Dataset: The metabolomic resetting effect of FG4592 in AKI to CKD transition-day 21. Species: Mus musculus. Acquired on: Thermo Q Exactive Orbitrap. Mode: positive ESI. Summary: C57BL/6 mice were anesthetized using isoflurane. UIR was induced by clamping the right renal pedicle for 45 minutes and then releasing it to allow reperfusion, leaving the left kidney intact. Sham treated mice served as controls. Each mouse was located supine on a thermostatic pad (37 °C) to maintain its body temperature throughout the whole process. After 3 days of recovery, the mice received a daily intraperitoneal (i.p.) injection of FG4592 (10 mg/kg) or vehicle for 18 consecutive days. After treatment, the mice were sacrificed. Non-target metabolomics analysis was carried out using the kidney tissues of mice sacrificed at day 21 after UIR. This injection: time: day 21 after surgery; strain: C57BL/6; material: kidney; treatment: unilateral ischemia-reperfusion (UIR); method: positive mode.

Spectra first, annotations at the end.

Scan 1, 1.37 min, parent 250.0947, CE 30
ABUNDANT, over 50%	147.0318 [C6H8KN2+] / 190.0737 [C8H13KN3+] / 191.0220 [C7H8KN2O2+]
LESS ABUNDANT, 15 to 50%	114.8933 / 163.0269 [C6H8KN2O+] / 250.0939 [precursor]
LOW ABUNDANCE, up to 15%	52.0687 / 60.0815 [C3H10N+] / 65.0233 / 84.0813 [C5H10N+] / 118.9411 / 132.1022 [C6H14NO2+] / 144.0656 / 172.0608 / 176.0587 [C7H11KN3+] / 190.9983 / 191.0009 / 191.0778 / 209.0085 / 236.1879
Scan 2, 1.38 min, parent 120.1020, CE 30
ABUNDANT, over 50%	120.1020 [precursor]
LESS ABUNDANT, 15 to 50%	102.0916 [C5H12NO+]
LOW ABUNDANCE, up to 15%	58.0657 / 59.0736 / 60.0816 / 103.0949
Scan 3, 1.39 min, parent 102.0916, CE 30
ABUNDANT, over 50%	102.0916 [precursor]
LESS ABUNDANT, 15 to 50%	59.0737
LOW ABUNDANCE, up to 15%	58.0659 [C3H8N+] / 72.0450 / 85.0287 / 87.0683
Scan 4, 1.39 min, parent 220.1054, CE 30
ABUNDANT, over 50%	133.0373 [C5H6N2NaO+]
LESS ABUNDANT, 15 to 50%	117.0425 [C5H6N2Na+] / 146.0688 [C6H9N3Na+] / 159.0504 / 160.0844 [C7H11N3Na+] / 161.0923 / 176.1158 [C8H15N3Na+] / 220.1055 [precursor]
LOW ABUNDANCE, up to 15%	62.9824 / 84.0813 / 86.9934 / 102.0916 / 120.1022 [C5H14NO2+] / 130.0863 / 134.0411 / 160.0558 / 176.0799 [C7H11N3NaO+] / 177.0612 / 177.1188 / 178.0637 / 202.0551
Scan 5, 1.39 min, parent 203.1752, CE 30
ABUNDANT, over 50%	102.0916 [C5H12NO+]
LOW ABUNDANCE, up to 15%	103.0949
Scan 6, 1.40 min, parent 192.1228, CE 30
ABUNDANT, over 50%	192.1231 [precursor]
LESS ABUNDANT, 15 to 50%	102.0917 [C5H12NO+]
LOW ABUNDANCE, up to 15%	55.0186 / 57.0343 [C3H5O+] / 58.0660 / 60.0815 [C3H10N+] / 69.0342 / 73.0290 [C3H5O2+] / 85.0289 / 87.0445 / 97.0287 / 103.0949 / 115.0393 [C5H7O3+] / 128.0708 [C6H10NO2+] / 132.1020 / 133.0496 [C5H9O4+]
Scan 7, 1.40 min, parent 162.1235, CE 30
ABUNDANT, over 50%	102.0917 [C5H12NO+]
LOW ABUNDANCE, up to 15%	60.0452 / 103.0950 / 106.0503
Scan 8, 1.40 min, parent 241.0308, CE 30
ABUNDANT, over 50%	120.0116 [C3H6NO2S+] / 151.9834 [C3H6NO2S2+]
LESS ABUNDANT, 15 to 50%	74.0243 [C2H4NO2+] / 122.0272 [C3H8NO2S+]
LOW ABUNDANCE, up to 15%	74.0065 [C2H4NS+] / 88.0397 [C3H6NO2+] / 121.0149 / 136.9725 [C3H5O2S2+] / 152.9854 / 153.9991 [C3H8NO2S2+] / 177.9990 [C5H8NO2S2+] / 195.0258 [C5H11N2O2S2+] / 241.0310 [precursor]
Scan 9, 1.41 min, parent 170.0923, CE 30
ABUNDANT, over 50%	124.0871 [C6H10N3+] / 170.0925 [precursor]
LESS ABUNDANT, 15 to 50%	89.0714 [C3H9N2O+] / 109.0763 [C6H9N2+] / 151.0479 / 152.0705
LOW ABUNDANCE, up to 15%	70.0658 / 72.0451 [C3H6NO+] / 83.0607 [C4H7N2+] / 83.0861 / 84.0449 / 96.0686 / 97.0766 [C5H9N2+] / 124.0376 / 125.0708 [C6H9N2O+] / 125.0904 / 126.0552 / 126.1028 / 128.0190 / 128.9508 / 129.0661 / 130.0499 / 142.0865 / 146.0299 / 146.9614 / 151.0866 / 152.0319 / 152.0512 / 153.0347 / 153.0740
Scan 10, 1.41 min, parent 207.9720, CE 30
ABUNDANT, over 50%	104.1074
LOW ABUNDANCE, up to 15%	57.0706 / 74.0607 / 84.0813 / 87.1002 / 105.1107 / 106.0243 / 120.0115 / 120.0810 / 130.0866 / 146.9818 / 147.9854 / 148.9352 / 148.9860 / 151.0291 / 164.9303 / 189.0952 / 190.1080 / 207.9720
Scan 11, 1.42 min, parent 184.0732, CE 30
ABUNDANT, over 50%	184.0733 [precursor]
LESS ABUNDANT, 15 to 50%	86.0969 [C5H12N+] / 124.9999 [C2H6O4P+]
LOW ABUNDANCE, up to 15%	60.0815 [C3H10N+ protonated trimethylamine] / 87.1003 / 98.9842
Scan 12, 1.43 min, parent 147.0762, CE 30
ABUNDANT, over 50%	84.0449 [C4H6NO+] / 130.0499 [C5H8NO3+]
LOW ABUNDANCE, up to 15%	84.0812 / 85.0482 / 101.0712 [C4H9N2O+] / 102.0553 [C4H8NO2+] / 130.0863 / 131.0534 / 147.0763 [precursor]
Scan 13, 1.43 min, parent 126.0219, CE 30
ABUNDANT, over 50%	108.0117 [C2H6NO2S+] / 126.0221 [precursor]
LOW ABUNDANCE, up to 15%	80.0500 / 81.0340 / 84.0450 / 108.0444 / 108.9957 [C2H5O3S+] / 109.0149 / 109.0288
Scan 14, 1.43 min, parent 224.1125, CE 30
ABUNDANT, over 50%	188.0918 [C8H14NO4+] / 206.1023 [C8H16NO5+]
LESS ABUNDANT, 15 to 50%	74.0607 [C3H8NO+] / 86.0606 [C4H8NO+] / 134.0272 / 149.0233 / 158.0812 [C7H12NO3+]
LOW ABUNDANCE, up to 15%	56.0502 / 57.0707 [C4H9+] / 62.0608 [C2H8NO+] / 84.0813 / 88.0221 / 97.0288 [C5H5O2+] / 98.0604 / 103.0395 / 104.0709 / 116.0708 / 126.0548 [C6H8NO2+] / 127.0390 / 128.0708 [C6H10NO2+] / 140.0708 / 142.0865 / 146.9818 / 150.0265 / 155.9745 / 165.0549 / 167.9933 / 170.0811 [C8H12NO3+] / 189.0952 / 206.0555 / 207.1048 / 224.1112 [precursor]
Scan 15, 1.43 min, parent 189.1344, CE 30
ABUNDANT, over 50%	116.0708 [C5H10NO2+ from *CCCC(N)C(=O)O] / 189.1347 [precursor]
LESS ABUNDANT, 15 to 50%	70.0658 [C4H8N+] / 74.0719 / 144.1131 [C6H14N3O+]
LOW ABUNDANCE, up to 15%	57.0454 [C2H5N2+] / 60.0815 / 71.0691 / 72.0814 [C4H10N+] / 84.0813 / 86.0606 / 97.1015 / 112.0873 [C5H10N3+] / 115.0868 [C5H11N2O+] / 117.0744 / 125.0964 / 126.1027 [C6H12N3+] / 130.0499 / 130.0864 / 133.0610 / 133.0972 [C5H13N2O2+ from *NCCCC(N)C(=O)O] / 145.1164 / 148.0038 / 149.0234 / 158.0923 [C6H12N3O2+] / 171.1240 [C7H15N4O+] / 172.1080 [C7H14N3O2+] / 173.0561
Scan 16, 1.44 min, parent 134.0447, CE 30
ABUNDANT, over 50%	74.0243 [C2H4NO2+] / 88.0398 [C3H6NO2+]
LOW ABUNDANCE, up to 15%	70.0294 / 73.0289 / 75.0276 / 87.0557 / 89.0431 / 116.0345 [C4H6NO3+] / 134.0448 [precursor]
Scan 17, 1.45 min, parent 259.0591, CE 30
ABUNDANT, over 50%	104.1073 [C5H14NO+] / 134.0448 [C4H8NO4+]
LESS ABUNDANT, 15 to 50%	88.0398 [C3H6NO2+] / 116.0345 [C4H6NO3+]
LOW ABUNDANCE, up to 15%	74.0243 [C2H4NO2+] / 86.0970 / 98.9846 / 105.1106 / 124.9999 / 126.0220 / 133.0609 / 135.0486 / 184.0735
Scan 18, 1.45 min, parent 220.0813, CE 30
ABUNDANT, over 50%	88.0398 [C3H6NO2+] / 97.0288 [C5H5O2+] / 202.0710 [C8H12NO5+]
LESS ABUNDANT, 15 to 50%	76.0399 [C2H6NO2+] / 104.1073 [C5H14NO+] / 127.0390 [C6H7O3+] / 154.0501 [C7H8NO3+] / 156.0654 [C7H10NO3+] / 220.0812 [precursor]
LOW ABUNDANCE, up to 15%	60.0451 [C2H6NO+] / 69.0342 [C4H5O+] / 72.0451 / 81.0340 / 84.0814 [C5H10N+] / 85.0289 [C4H5O2+] / 99.0444 [C5H7O2+] / 106.0502 [C3H8NO3+] / 108.0447 [C6H6NO+] / 112.0397 [C5H6NO2+] / 114.0552 [C5H8NO2+] / 115.0391 / 118.0500 / 126.0550 [C6H8NO2+] / 127.0635 / 130.0499 [C5H8NO3+] / 130.0864 [C6H12NO2+] / 138.0549 [C7H8NO2+] / 142.0497 [C6H8NO3+] / 143.0576 / 145.0495 / 158.0811 / 174.0763 [C7H12NO4+] / 184.0602 [C8H10NO4+] / 197.9521 / 203.0753 / 215.9621

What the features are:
1 (250.0947): The ion is C10H17KN3O2+. Another ion of the same compound would help confirm this.
2 (120.1020): The ion is C5H14NO2+. Likely class: Organonitrogen compounds.
Chance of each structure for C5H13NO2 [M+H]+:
- 0.47 1-hydroxy-2-(trimethylazaniumyl)ethanolate, C[N+](C)(C)CC([O-])O
- 0.53 something else
3 (102.0916): The ion is C5H12NO+. Likely class: Organonitrogen compounds.
4 (220.1054): C9H15N3NaO2+; most likely C9H15N3O2 as [M+Na]+. No structure assigned. Likely class: Carboxylic acids and derivatives. Confidence 0.97.
Chance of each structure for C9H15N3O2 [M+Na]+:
- 0.35 Hercynine, C[N+](C)(C)C(Cc1cnc[nH]1)C(=O)[O-]
- 0.10 2-[ethyl(methyl)amino]-3-(1H-imidazol-5-yl)propanoic acid, CCN(C)C(Cc1cnc[nH]1)C(=O)O
- 0.55 something else
5 (203.1752): The ion is C10H23N2O2+.
6 (192.1228): The ion is C8H18NO4+. Confidence 1.00.
7 (162.1235): The ion is C6H16N3O2+. Confidence 0.99.
8 (241.0308): C6H12N2O4S2, seen as [M+H]+. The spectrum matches Cystine, O=C(O)C(N)CSSCC(N)C(=O)O (MSI level 2). No standard was run, so an isomer is possible. Belongs to Organic acids and derivatives > Carboxylic acids and derivatives.
9 (170.0923): Formula C7H11N3O2, ion [M+H]+. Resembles 1-Methyl-L-histidine (C(c1cn(C)cn1)C(N)C(=O)O) but not peak for peak; possibly an isomer. The spectrum does not separate it from 3-methylhistidine (Cn1cncc1CC(N)C(=O)O). Compound class: Organic acids and derivatives / Carboxylic acids and derivatives.
10 (207.9720): Unassigned.
11 (184.0732): Best structure, with high confidence: Phosphocholine, C[N+](C)(C)CCOP(=O)([O-])O (C5H15NO4P, [M]+). Confidence 0.97.
Chance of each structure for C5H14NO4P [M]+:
- 0.97 Phosphocholine, C[N+](C)(C)CCOP(=O)([O-])O
- 0.03 something else
12 (147.0762): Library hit: Glutamine; C5H10N2O3; [M+H]+; N=C(O)CCC(N)C(=O)O. No standard was run, so an isomer is possible. (Carboxylic acids and derivatives)
13 (126.0219): Best structure, with high confidence: Taurine, NCCS(=O)(=O)O (C2H7NO3S, [M+H]+). Likely class: Organic sulfonic acids and derivatives.
Chance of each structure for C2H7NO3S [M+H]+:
- 0.95 Taurine, NCCS(=O)(=O)O
- 0.05 something else
14 (224.1125): C8H18NO6+; most likely C8H17NO6 as [M+H]+. No structure assigned. Likely class: Organooxygen compounds.
Chance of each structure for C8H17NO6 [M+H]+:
- 0.12 O=CC(NCCO)C(O)C(O)C(O)CO (in silico)
- 0.07 3-(2-hydroxyethylamino)-6-(hydroxymethyl)oxane-2,4,5-triol, OCCNC1C(O)OC(CO)C(O)C1O
- 0.04 OCCNCC1OC(O)(CO)C(O)C1O
- 0.77 something else
15 (189.1344): C7H16N4O2, seen as [M+H]+. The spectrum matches Targinine, CNC(=N)NCCCC(N)C(=O)O (MSI level 2). Belongs to Carboxylic acids and derivatives.
16 (134.0447): The ion is C4H8NO4+. Likely class: Carboxylic acids and derivatives. Confidence 1.00.
17 (259.0591): C6H15N2O7S+ fits the precursor and fragments; [M+H]+ of C6H14N2O7S. Structure not assigned.
18 (220.0813): The ion is C8H14NO6+. Likely class: Carboxylic acids and derivatives.
